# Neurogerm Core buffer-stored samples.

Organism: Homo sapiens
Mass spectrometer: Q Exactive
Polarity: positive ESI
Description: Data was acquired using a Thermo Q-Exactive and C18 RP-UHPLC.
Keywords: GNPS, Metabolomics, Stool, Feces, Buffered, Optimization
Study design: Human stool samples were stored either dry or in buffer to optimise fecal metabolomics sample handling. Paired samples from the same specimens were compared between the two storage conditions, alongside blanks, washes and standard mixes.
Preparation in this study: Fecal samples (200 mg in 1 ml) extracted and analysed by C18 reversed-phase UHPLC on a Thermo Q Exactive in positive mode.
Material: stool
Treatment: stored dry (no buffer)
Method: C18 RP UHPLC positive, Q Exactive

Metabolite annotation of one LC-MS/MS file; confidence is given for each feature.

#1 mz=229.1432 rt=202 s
strong (>30%): 147.1168 [C11H15+ (CH6O4 lost)] 165.1274 [C11H17O+ (CH2O2 + H2O lost)] 229.1433 [C12H21O4+ precursor]
medium (5-30%): 67.0546 [C5H7+] 69.0701 [C5H9+] 81.0700 [C6H9+] 91.0542 [C7H7+] 93.0696 [C7H9+] 97.0648 [C6H9O+] 105.0699 [C8H9+] 107.0857 [C8H11+] 119.0854 [C9H11+] 121.1010 [C9H13+] 123.1168 [C9H15+] 133.1011 [C10H13+ (C2H8O4 lost)] 157.1011 [C12H13+ (H8O4 lost)] 175.1118 [C12H15O+ (3 H2O lost)] 193.1220 [C12H17O2+ (2 H2O lost)]
What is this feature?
Level 3: C12H20O4 | [M+H]+ | FA 12:2;O2 or isomer.

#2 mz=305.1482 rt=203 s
strong (>30%): 180.1018 [C10H14NO2+] 245.1282 [C14H17N2O2+ (C2H4O2 lost)] 287.1384 [C16H19N2O3+ (H2O lost)]
medium (5-30%): 124.0756 [C7H10NO+] 138.0913 [C8H12NO+] 150.0552 [C8H8NO2+] 166.0862 [C9H12NO2+] 181.1054 200.1069 [C13H14NO+] 214.1226 [C14H16NO+ (C2H5NO3 lost)] 217.1333 [C13H17N2O+ (C3H4O3 lost)] 242.1174 [C15H16NO2+ (CH5NO2 lost)] 245.1642 246.1314 259.1436 [C15H19N2O2+ (CH2O2 lost)] 288.1420 305.1488 [C16H21N2O4+ precursor]
weak (<5%): 122.0600 [C7H8NO+]
What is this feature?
Ion C16H21N2O4+, likely [M+H]+ of C16H20N2O4; structure open.
Possible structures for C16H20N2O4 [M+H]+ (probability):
  CCC1=C(C=C2NC(=O)C(CCC(=O)O)=C2C)NC(=O)C1C (14%)
  CCC1C(=O)NC(C=C2NC(=O)C(CCC(=O)O)=C2C)=C1C (14%)
  other (72%)

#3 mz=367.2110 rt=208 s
strong (>30%): 267.1740 [C19H23O+] 285.1843 [C19H25O2+ (CH6O4 lost)] 313.1790 [C20H25O3+ (3 H2O lost)] 331.1901 [C20H27O4+ (2 H2O lost)] 349.2011 [C20H29O5+ (H2O lost)] 367.2107 [C20H31O6+ precursor]
medium (5-30%): 81.0700 [C6H9+] 93.0698 [C7H9+] 95.0854 [C7H11+] 109.1012 [C8H13+] 119.0855 [C9H11+] 133.1010 [C10H13+] 137.0961 [C9H13O+] 166.0863 195.1015 [C11H15O3+] 199.1481 [C15H19+] 239.1792 [C18H23+] 303.1945 [C19H27O3+ (CH2O2 + H2O lost)]
What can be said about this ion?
Composition C20H31O6+; not identified further.

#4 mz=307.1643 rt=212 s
strong (>30%): 98.0058 122.0600 [C7H8NO+] 138.0914 [C8H12NO+] 150.0550 [C8H8NO2+] 164.0705 [C9H10NO2+] 244.1333 [C15H18NO2+ (CH5NO2 lost)] 272.1277 [C16H18NO3+ (H2O + NH3 lost)] 289.1541 [C16H21N2O3+ (H2O lost)] 290.1403
medium (5-30%): 97.0648 [C6H9O+] 108.0442 [C6H6NO+] 124.0758 [C7H10NO+] 140.1071 [C8H14NO+] 152.0706 [C8H10NO2+] 180.1022 [C10H14NO2+] 181.1048 230.1175 [C14H16NO2+ (C2H7NO2 lost)] 250.1586
What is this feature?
Composition C16H23N2O4+; not identified further.

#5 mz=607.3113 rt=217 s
strong (>30%): 359.1602 [C19H23N2O5+]
medium (5-30%): 330.1572 331.1643 [C18H23N2O4+] 358.1524 [C19H22N2O5+•] 360.1635 464.2179 [C26H30N3O5+] 465.2246 482.2285 [C26H32N3O6+] 483.2354
weak (<5%): 180.1019 [C10H14NO2+] 299.1380 [C17H19N2O3+] 346.1913 348.2071 589.3031
Annotation?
Ion C33H43N4O7+, likely [M+H]+ of C33H42N4O7; structure open.

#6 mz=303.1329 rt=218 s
strong (>30%): 180.1018 [C10H14NO2+]
medium (5-30%): 86.0965 [C5H12N+] 124.0757 [C7H10NO+] 168.0807 [C12H10N+] 257.1281 [C15H17N2O2+ (CH2O2 lost)] 285.1227 [C16H17N2O3+ (H2O lost)]
weak (<5%): 138.0914 [C8H12NO+] 181.1054 243.1123
Annotation?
Ion C16H19N2O4+, likely [M+H]+ of C16H18N2O4; structure open.

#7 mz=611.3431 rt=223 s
strong (>30%): 344.1736 [C19H24N2O4+•] 468.2491 [C26H34N3O5+] 593.3323 [C33H45N4O6+ (H2O lost)]
medium (5-30%): 70.0653 [C4H8N+] 83.0857 [C6H11+] 84.0811 [C5H10N+] 86.0965 [C5H12N+] 89.0597 120.0809 [C8H10N+] 133.0860 180.1019 [C10H14NO2+] 285.1591 [C17H21N2O2+] 301.1539 [C17H21N2O3+] 329.1501 [C18H21N2O4+] 343.1646 [C19H23N2O4+] 345.1776 467.2381 469.2521
Identity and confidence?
Ion C33H47N4O7+, likely [M+H]+ of C33H46N4O7; structure open.

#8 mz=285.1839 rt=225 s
strong (>30%): 107.0855 [C8H11+] 183.1169 [C14H15+] 239.1795 [C18H23+ (CH2O2 lost)] 285.1847 [C19H25O2+ precursor]
medium (5-30%): 81.0699 [C6H9+] 93.0699 [C7H9+] 95.0856 [C7H11+] 105.0701 [C8H9+] 109.1014 [C8H13+] 121.1011 [C9H13+] 131.0855 [C10H11+] 145.1014 [C11H13+] 157.1014 [C12H13+] 159.1169 [C12H15+] 197.1324 [C15H17+ (C4H8O2 lost)] 211.1479 [C16H19+ (C3H6O2 lost)] 229.1223 [C15H17O2+ (C4H8 lost)] 267.1731 [C19H23O+ (H2O lost)]
Annotation?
Composition C19H25O2+; not identified further.

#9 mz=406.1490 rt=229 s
strong (>30%): 149.0598 [C9H9O2+] 195.0652 [C10H11O4+] 203.0700 [C12H11O3+] 371.1126 [C20H19O7+ (H2O + NH3 lost)]
medium (5-30%): 84.0809 86.0965 98.0059 144.1018 150.0669 153.0542 [C8H9O3+] 161.0598 [C10H9O2+] 168.0806 [C12H10N+] 221.0812 [C12H13O4+] 311.0901 [C18H15O5+ (C2H9NO3 lost)] 372.1161
weak (<5%): 133.0289
Annotation?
Composition C20H24NO8+; not identified further.

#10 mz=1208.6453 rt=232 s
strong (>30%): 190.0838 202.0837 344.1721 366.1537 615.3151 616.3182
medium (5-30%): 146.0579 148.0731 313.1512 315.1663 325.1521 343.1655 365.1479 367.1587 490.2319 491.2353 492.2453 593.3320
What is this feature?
No confident match or formula.

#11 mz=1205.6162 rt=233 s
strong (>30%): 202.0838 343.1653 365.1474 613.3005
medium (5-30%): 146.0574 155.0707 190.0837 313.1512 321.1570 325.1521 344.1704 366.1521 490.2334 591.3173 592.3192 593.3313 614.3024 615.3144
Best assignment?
No confident match or formula.

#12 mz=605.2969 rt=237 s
strong (>30%): 180.1019 [C10H14NO2+] 301.1539 [C17H21N2O3+]
medium (5-30%): 89.0597 122.0601 [C7H8NO+] 181.1053 182.0813 [C9H12NO3+] 255.1489 [C16H19N2O+] 299.1387 [C17H19N2O3+] 302.1578 315.1332 [C17H19N2O4+] 482.2279 [C26H32N3O6+]
weak (<5%): 133.0862 134.0966 164.0705
Annotation?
Ion C33H41N4O7+, likely [M+H]+ of C33H40N4O7; structure open. Likely class: Tetrapyrroles and derivatives.

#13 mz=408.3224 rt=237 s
strong (>30%): 112.0869 [C5H10N3+] 408.3224 [C23H42N3O3+ precursor]
medium (5-30%): 95.0604 [C5H7N2+] 113.0709 [C5H9N2O+] 391.2952 [C23H39N2O3+ (NH3 lost)]
weak (<5%): 81.0700 [C6H9+] 83.0605 [C4H7N2+] 84.0813 [C5H10N+] 85.1014 [C6H13+] 97.1011 [C7H13+] 98.0061 125.0963 [C8H13O+] 166.0858 [C9H12NO2+] 236.2124 [C14H26N3+] 266.1860 [C14H24N3O2+] 349.2351 367.0783 379.2947 [C22H39N2O3+ (CH3N lost)]
Identity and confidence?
Ion C23H42N3O3+, likely [M+H]+ of C23H41N3O3; structure open.
Possible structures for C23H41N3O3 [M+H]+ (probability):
  O=C(O)CCCCCCCCCCCCCCCCC(=O)NCCc1cnc[nH]1 (in silico) (11%)
  CCCCCCCCCCCCCCCCC(=O)NC(Cc1ncc[nH]1)C(=O)O (9%)
  2-(heptadecanoylamino)-3-(1H-imidazol-5-yl)propanoic acid, CCCCCCCCCCCCCCCCC(=O)NC(Cc1cnc[nH]1)C(=O)O (in silico) (3%)
  other (77%)

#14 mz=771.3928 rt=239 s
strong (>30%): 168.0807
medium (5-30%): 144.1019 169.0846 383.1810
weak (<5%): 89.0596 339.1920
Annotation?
Not annotated.

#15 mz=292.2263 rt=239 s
strong (>30%): 166.0863 [C9H12NO2+] 168.1020 [C9H14NO2+] 292.2265 [C18H30NO2+ precursor]
medium (5-30%): 98.0059 108.0807 [C7H10N+] 150.0921 [C9H12NO+] 167.0898 274.2157 [C18H28NO+ (H2O lost)]
weak (<5%): 67.0544 69.0702 81.0697 83.0854 [C6H11+] 86.0965 [C5H12N+] 95.0490 126.0911 [C7H12NO+] 133.1011 168.0804 275.1734
Best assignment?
Composition C18H30NO2+; not identified further.

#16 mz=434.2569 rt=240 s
strong (>30%): 81.0700 [C6H9+] 88.0394 [C3H6NO2+] 93.0699 [C7H9+] 121.1012 [C9H13+] 122.0270 [C3H8NO2S+] 204.1054 [C9H18NO2S+] 277.2158 [C18H29O2+] 398.2361 [C21H36NO4S+ (2 H2O lost)]
medium (5-30%): 67.0545 [C5H7+] 79.0544 [C6H7+] 83.0857 [C6H11+] 95.0855 [C7H11+] 125.0960 [C8H13O+] 155.0888 [C9H15S+] 180.1017 [C10H14NO2+] 244.1366 [C12H22NO2S+] 316.1570 [C15H26NO4S+] 416.2468 [C21H38NO5S+ (H2O lost)]
Which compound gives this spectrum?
Ion C21H40NO6S+, likely [M+H]+ of C21H39NO6S; structure open.

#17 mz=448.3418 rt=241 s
strong (>30%): 430.3316 [C27H44NO3+ (H2O lost)]
medium (5-30%): 98.0059 128.0706 [C6H10NO2+] 431.3350
Annotation?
Composition C27H46NO4+; not identified further.

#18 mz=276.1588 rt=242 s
strong (>30%): 86.0965 [C5H12N+] 276.1590 [C16H22NO3+ precursor]
medium (5-30%): 84.0808 [C5H10N+] 112.0757 [C6H10NO+] 131.0491 [C9H7O+] 149.0598 [C9H9O2+]
weak (<5%): 69.0702 [C5H9+] 91.0542 98.0059 116.0164 123.0438 [C7H7O2+] 128.1068 131.0851
Identity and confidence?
Composition C16H22NO3+; not identified further.
Possible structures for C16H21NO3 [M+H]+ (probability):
  O=C(CCC=Cc1ccc(O)c(O)c1)N1CCCCC1 (in silico) (13%)
  other (87%)

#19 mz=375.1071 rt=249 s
strong (>30%): 345.0606 [C17H13O8+ (C2H6 lost)] 375.1076 [C19H19O8+ precursor]
medium (5-30%): 98.0061 138.0371 144.1019 168.0811 169.0790 346.0648 356.2664 360.0842 [C18H16O8+•]
weak (<5%): 70.9952 91.0542 [C7H7+] 100.0757 127.0500 131.0853 [C10H11+] 180.1017 299.0535 [C16H11O6+ (C3H8O2 lost)] 327.0492 [C17H11O7+ (C2H8O lost)]
What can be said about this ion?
Ion C19H19O8+, likely [M+H]+ of C19H18O8; structure open.
Possible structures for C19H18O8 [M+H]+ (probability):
  Ternatin, COc1cc(-c2oc3c(OC)c(OC)cc(O)c3c(=O)c2OC)ccc1O (7%)
  skullcapflavone II, COc1cccc(O)c1-c1cc(=O)c2c(O)c(OC)c(OC)c(OC)c2o1 (6%)
  Diplotrin A, COc1cc(O)c(-c2oc3c(OC)c(OC)ccc3c(=O)c2OC)cc1O (5%)
  other (82%)

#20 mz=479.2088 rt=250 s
strong (>30%): 238.1225 [C16H16NO+] 268.1328 [C17H18NO2+]
medium (5-30%): 210.0913 [C14H12NO+] 211.1117 [C15H15O+] 212.1064 [C14H14NO+] 224.0836 [C12H15ClNO+] 239.1258 269.1360 382.3467 400.3571 449.1988 [C27H30ClN2O2+ (CH2O lost)] 479.2095 [C28H32ClN2O3+ precursor]
weak (<5%): 91.0542 [C7H7+] 117.0698 182.0962 [C13H12N+] 250.1221 432.1721 [C27H27ClNO2+ (CH5NO lost)]
What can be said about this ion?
Ion C28H32ClN2O3+, likely [M+H]+ of C28H31ClN2O3; structure open. Likely class: Benzene and substituted derivatives.

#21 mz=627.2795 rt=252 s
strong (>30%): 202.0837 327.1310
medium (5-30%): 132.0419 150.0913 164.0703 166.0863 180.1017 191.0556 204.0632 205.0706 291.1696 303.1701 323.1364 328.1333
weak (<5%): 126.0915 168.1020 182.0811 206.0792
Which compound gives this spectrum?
Not annotated.

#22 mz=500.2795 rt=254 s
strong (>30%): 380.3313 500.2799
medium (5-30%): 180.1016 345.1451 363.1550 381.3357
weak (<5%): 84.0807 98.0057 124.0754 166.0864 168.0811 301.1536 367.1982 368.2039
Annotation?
No annotation.

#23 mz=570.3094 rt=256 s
strong (>30%): 168.0809 [C12H10N+] 255.2104 [C19H27+] 412.3210 [C27H42NO2+] 510.2883 [C27H44NO6S+ (C2H4O2 lost)] 570.3102 [C29H48NO8S+ precursor]
medium (5-30%): 70.0655 [C4H8N+] 121.0647 [C8H9O+] 161.0961 [C11H13O+] 161.1322 [C12H17+] 321.1567 [C17H23NO5+•] 322.1615 353.1767 [C19H29O4S+] 365.2839 [C26H37O+] 394.3097 [C27H40NO+] 413.3244 430.3339 472.3401 [C29H46NO4+ (H2O4S lost)] 492.2764 [C27H42NO5S+ (C2H6O3 lost)]
Identity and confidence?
Ion C29H48NO8S+, likely [M+H]+ of C29H47NO8S; structure open.

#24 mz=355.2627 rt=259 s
strong (>30%): 355.2635 [C24H35O2+ precursor]
medium (5-30%): 81.0700 [C6H9+] 93.0699 [C7H9+] 95.0855 [C7H11+] 105.0699 [C8H9+] 107.0855 [C8H11+] 119.0855 [C9H11+] 131.0855 [C10H11+] 133.1012 [C10H13+] 145.1011 [C11H13+] 147.1168 [C11H15+] 159.1169 [C12H15+] 161.1325 [C12H17+] 173.1326 [C13H17+] 199.1481 [C15H19+] 213.1637 [C16H21+] 227.1792 [C17H23+] 241.1949 [C18H25+]
Annotation?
Composition C24H35O2+; not identified further. Likely class: Steroids and steroid derivatives.

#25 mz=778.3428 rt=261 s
strong (>30%): 98.0058 [C4H4NS+]
medium (5-30%): 91.0542 [C7H7+] 100.0756 [C5H10NO+] 116.0163 [C4H6NOS+] 127.0503 [C5H7N2O2+] 131.0854 [C10H11+] 168.0806 197.0920 [C9H13N2O3+] 214.1189 [C9H16N3O3+] 361.1892 446.2468 448.2568 545.2565 606.2748
weak (<5%): 117.0697 [C9H9+] 156.0480 [C7H10NOS+] 282.0897 [C12H16N3O3S+] 607.2808
Best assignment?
Ion C39H52N7O6S2+, likely [M+H]+ of C39H51N7O6S2; structure open.
Possible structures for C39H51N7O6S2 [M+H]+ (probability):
  CC(C)(O)c1nc(CNC(=O)NC(CCN2CCOCC2)C(=O)NC(CCC(Cc2ccccc2)NC(=O)OCc2cncs2)Cc2ccccc2)cs1 (in silico) (9%)
  CN(Cc1csc(C(C)(C)O)n1)C(=O)NC(CCN1CCOCC1)C(=O)NC(CCC(NC(=O)OCc1cncs1)c1ccccc1)Cc1ccccc1 (in silico) (3%)
  other (88%)

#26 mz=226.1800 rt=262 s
strong (>30%): 163.1481 [C12H19+ (CH5NO2 lost)] 180.1747 [C12H22N+ (CH2O2 lost)] 226.1802 [C13H24NO2+ precursor]
medium (5-30%): 55.0546 [C4H7+] 67.0545 [C5H7+] 81.0700 [C6H9+] 83.0857 [C6H11+] 90.9766 93.0699 [C7H9+] 95.0855 [C7H11+] 97.1011 [C7H13+] 107.0855 [C8H11+] 111.0804 [C7H11O+] 121.1011 [C9H13+] 162.0074 173.1326 181.1584 [C12H21O+ (CH3NO lost)] 198.1854
What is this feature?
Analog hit: FA 13:1;O2 | [M+H-H2O]+ | delta -0.9840 | +HN -O. 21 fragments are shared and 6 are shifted. That gives C13H24NO2+. Likely change: O replaced by NH (such as acid to amide). The formula is firmer than the structure.

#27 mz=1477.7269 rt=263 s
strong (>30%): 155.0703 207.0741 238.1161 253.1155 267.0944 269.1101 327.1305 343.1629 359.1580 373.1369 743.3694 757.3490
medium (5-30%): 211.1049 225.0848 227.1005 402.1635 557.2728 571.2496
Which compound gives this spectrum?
Unassigned.

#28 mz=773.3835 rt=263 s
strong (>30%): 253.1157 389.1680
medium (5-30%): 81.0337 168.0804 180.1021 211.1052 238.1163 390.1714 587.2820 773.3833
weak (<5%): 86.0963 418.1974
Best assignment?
No confident match or formula.

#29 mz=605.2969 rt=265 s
strong (>30%): 299.1383 [C17H19N2O3+] 301.1538 [C17H21N2O3+] 480.2129 [C26H30N3O6+]
medium (5-30%): 166.0863 [C9H12NO2+] 180.1019 [C10H14NO2+] 271.1432 [C16H19N2O2+] 289.1540 [C16H21N2O3+] 300.1417 375.2116 452.2180 [C25H30N3O5+] 462.2028 [C26H28N3O5+] 481.2165 587.2861 [C33H39N4O6+ (H2O lost)]
weak (<5%): 148.0759 [C9H10NO+] 168.0809 184.0757 [C12H10NO+] 229.1338 [C14H17N2O+] 302.1577
What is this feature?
Ion C33H41N4O7+, likely [M+H]+ of C33H40N4O7; structure open.
